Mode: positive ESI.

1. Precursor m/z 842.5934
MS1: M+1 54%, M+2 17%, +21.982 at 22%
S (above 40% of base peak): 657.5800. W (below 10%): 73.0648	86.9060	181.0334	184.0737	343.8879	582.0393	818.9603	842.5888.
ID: Level 3: PS 40:3 | C46H84NO10P | [M+H]+. Retention time: 9.4 min. Energy setting: 22.5.
Fragment ions: 842.5888 C46H85NO10P+ (precursor); 657.5800 C43H77O4+ (loss of C3H8NO6P)

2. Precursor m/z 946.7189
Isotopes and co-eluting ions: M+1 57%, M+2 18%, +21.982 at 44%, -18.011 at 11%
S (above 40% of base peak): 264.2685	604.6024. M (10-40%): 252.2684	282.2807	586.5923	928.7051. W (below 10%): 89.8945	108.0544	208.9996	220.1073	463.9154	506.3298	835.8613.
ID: Ion C52H100NO13+, likely [M+H]+ of C52H99NO13; structure open. Class: Sphingolipids. (p = 0.99). Retention time: 9.4 min. Energy setting: 22.5.
Fragment ions: 928.7051 C52H98NO12+ (loss of H2O); 604.6024 C40H78NO2+; 586.5923 C40H76NO+; 282.2807 C18H36NO+; 264.2685 C18H34N+; 252.2684 C17H34N+

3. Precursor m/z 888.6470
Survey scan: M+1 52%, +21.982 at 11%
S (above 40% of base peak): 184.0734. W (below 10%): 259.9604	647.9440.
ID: Level 3: PC 44:7 | C52H90NO8P | [M+H]+. Sum composition; the individual chains are not resolved. Retention time: 9.4 min. Energy setting: 22.5.
Fragment ions: 184.0734 C5H15NO4P+

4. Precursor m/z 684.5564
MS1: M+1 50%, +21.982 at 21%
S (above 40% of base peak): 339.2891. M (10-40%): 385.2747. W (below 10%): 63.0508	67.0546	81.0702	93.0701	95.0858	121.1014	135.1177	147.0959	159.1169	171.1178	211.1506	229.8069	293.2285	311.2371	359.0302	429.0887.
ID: Ion C43H74NO5+, likely [M+NH4]+ of C43H70O5; structure open. Class: Glycerolipids. (p = 0.97). Retention time: 9.5 min. Energy setting: 22.5.
Fragment ions: 385.2747 C25H37O3+; 339.2891 C21H39O3+; 311.2371 C22H31O+; 135.1177 C10H15+; 121.1014 C9H13+; 95.0858 C7H11+; 81.0702 C6H9+

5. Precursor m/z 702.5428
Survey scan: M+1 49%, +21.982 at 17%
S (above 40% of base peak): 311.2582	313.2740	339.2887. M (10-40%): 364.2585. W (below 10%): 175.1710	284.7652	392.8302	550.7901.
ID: Ion formula C39H77NO7P+; adduct and structure open. (p = 1.00). Retention time: 9.5 min. Energy setting: 22.5.
Fragment ions: 364.2585 C22H36O4+•; 339.2887 C21H39O3+; 313.2740 C19H37O3+; 311.2582 C19H35O3+

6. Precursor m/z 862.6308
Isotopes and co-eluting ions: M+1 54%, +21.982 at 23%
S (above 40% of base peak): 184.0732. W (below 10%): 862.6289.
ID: phosphatidylcholine; PC 42:6; C50H88NO8P; [M+H]+. Retention time: 9.5 min. Energy setting: 22.5.
Fragment ions: 862.6289 C50H89NO8P+ (precursor); 184.0732 C5H15NO4P+

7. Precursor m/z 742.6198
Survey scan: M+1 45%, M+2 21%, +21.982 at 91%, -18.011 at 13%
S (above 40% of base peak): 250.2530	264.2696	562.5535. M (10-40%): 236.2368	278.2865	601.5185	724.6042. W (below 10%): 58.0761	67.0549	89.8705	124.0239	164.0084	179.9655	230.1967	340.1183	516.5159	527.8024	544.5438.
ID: Lipid: HexCer 37:1;O2 (C43H83NO8, [M+H]+). Retention time: 9.5 min. Energy setting: 22.5.
Fragment ions: 724.6042 C43H82NO7+ (loss of H2O); 562.5535 C37H72NO2+ (loss of C6H12O6); 544.5438 C37H70NO+ (loss of C6H14O7); 516.5159 C35H66NO+; 264.2696 C18H34N+; 250.2530 C17H32N+; 236.2368 C16H30N+; 124.0239 C2H6NO5+; 67.0549 C5H7+

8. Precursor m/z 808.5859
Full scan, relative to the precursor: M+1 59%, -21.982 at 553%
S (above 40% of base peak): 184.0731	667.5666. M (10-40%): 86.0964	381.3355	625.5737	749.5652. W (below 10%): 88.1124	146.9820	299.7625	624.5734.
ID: Ion formula C44H84NNaO8P+; adduct and structure open. Class: Glycerophospholipids. This ion alone may not settle the call. (p = 0.91). Retention time: 9.5 min. Energy setting: 22.5.
Fragment ions: 625.5737 C39H77O5+ (loss of C5H7NNaO3P); 146.9820 C2H5NaO4P+; 88.1124 C5H14N+; 86.0964 C5H12N+

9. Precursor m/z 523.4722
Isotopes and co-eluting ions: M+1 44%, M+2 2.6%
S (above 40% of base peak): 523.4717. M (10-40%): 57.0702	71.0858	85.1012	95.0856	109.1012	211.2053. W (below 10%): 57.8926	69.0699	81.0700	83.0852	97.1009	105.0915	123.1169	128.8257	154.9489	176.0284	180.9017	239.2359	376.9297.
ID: Ion formula C33H63O4+; adduct and structure open. Class: Glycerolipids. (p = 1.00). Retention time: 9.5 min. Energy setting: 22.5.
Fragment ions: 523.4717 C33H63O4+ (precursor); 239.2359 C16H31O+; 211.2053 C14H27O+; 123.1169 C9H15+; 109.1012 C8H13+; 105.0915 C5H13O2+; 97.1009 C7H13+; 95.0856 C7H11+; 85.1012 C6H13+; 83.0852 C6H11+; 81.0700 C6H9+; 71.0858 C5H11+; 69.0699 C5H9+; 57.0702 C4H9+

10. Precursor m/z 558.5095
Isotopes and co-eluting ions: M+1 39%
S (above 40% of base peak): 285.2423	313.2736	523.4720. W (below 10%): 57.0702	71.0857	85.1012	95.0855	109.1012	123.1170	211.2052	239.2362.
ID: Lipid: DG 14:0_16:0 (C33H64O5, [M+NH4]+). The spectrum gives chain length, not branching or attachment site. Retention time: 9.5 min. Energy setting: 22.5.
Fragment ions: 523.4720 C33H63O4+ (loss of H2O + NH3); 313.2736 C19H37O3+; 285.2423 C17H33O3+; 239.2362 C16H31O+; 211.2052 C14H27O+

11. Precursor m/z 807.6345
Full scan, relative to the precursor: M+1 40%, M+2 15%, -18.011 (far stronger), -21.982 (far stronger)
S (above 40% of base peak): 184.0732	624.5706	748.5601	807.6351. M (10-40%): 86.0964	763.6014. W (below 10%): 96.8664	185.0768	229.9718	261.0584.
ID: Ion formula C45H89N2NaO6P+; adduct and structure open. Class: Sphingolipids. (p = 0.99). Retention time: 9.5 min. Energy setting: 22.5.
Fragment ions: 807.6351 C45H89N2NaO6P+ (precursor); 763.6014 C44H85NaO6P+ (loss of CH4N2); 748.5601 C42H80NNaO6P+ (loss of C3H9N); 86.0964 C5H12N+

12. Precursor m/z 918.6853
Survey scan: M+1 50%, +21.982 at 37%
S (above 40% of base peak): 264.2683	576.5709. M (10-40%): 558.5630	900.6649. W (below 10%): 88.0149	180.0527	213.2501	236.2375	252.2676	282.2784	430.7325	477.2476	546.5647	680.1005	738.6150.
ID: Ion C50H96NO13+, likely [M+H]+ of C50H95NO13; structure open. Class: Sphingolipids. (p = 0.99). Retention time: 9.5 min. Energy setting: 22.5.
Fragment ions: 576.5709 C38H74NO2+; 558.5630 C38H72NO+; 282.2784 C18H36NO+; 264.2683 C18H34N+; 236.2375 C16H30N+

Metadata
Organism or sample type: Homo sapiens
Acquired on: Thermo Q Exactive Orbitrap
Run details: strain: HepG2; material: HepG2 cells; treatment: desaturase inhibitor; method: Reversed phase; Acquity CSH C18 (100 x 2.1mm, 1.7um); time: 24 h; variable: SDC_i
Study: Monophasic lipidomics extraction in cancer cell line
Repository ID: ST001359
